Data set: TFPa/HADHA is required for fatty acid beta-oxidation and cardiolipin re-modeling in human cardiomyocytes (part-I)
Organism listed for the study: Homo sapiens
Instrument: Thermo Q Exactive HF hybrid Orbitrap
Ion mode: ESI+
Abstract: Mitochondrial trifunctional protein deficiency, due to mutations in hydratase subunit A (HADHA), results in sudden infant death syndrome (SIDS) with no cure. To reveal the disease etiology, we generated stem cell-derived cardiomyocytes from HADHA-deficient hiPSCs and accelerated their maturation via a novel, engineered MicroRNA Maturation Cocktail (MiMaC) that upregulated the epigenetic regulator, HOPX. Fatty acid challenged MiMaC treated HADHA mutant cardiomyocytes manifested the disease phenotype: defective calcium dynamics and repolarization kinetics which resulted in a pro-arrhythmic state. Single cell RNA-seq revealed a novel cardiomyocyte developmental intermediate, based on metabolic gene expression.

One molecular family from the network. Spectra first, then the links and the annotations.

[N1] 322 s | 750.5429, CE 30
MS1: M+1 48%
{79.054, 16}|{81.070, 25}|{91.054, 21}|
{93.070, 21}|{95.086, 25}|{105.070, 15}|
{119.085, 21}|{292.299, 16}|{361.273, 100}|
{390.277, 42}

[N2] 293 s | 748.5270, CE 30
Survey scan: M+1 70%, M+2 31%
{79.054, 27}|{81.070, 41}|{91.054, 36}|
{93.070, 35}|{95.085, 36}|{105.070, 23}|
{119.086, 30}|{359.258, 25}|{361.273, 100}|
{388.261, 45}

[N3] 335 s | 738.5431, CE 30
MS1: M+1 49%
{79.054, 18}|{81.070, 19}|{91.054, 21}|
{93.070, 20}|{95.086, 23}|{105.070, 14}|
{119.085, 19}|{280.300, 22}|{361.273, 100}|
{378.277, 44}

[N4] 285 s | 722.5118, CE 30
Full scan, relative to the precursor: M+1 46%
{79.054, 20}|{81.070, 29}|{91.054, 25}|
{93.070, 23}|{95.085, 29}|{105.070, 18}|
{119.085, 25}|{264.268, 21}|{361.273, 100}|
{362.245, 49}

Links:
N1 vs N4: delta m/z 28.031, +C2H4
N3 vs N4: delta m/z 16.031, +CH4
N2 vs N4: delta m/z 26.015, +C2H2

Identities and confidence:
N4: [M+H]+ of PE O-36:6, C41H72NO7P.
N1: [M+H]+ of PE O-38:6, C43H76NO7P.
N3: Tentative composition C42H77NO7P+.
N2: C43H75NO7P+; most likely C43H74NO7P as [M+H]+. No structure assigned. Likely class: Glycerophospholipids.
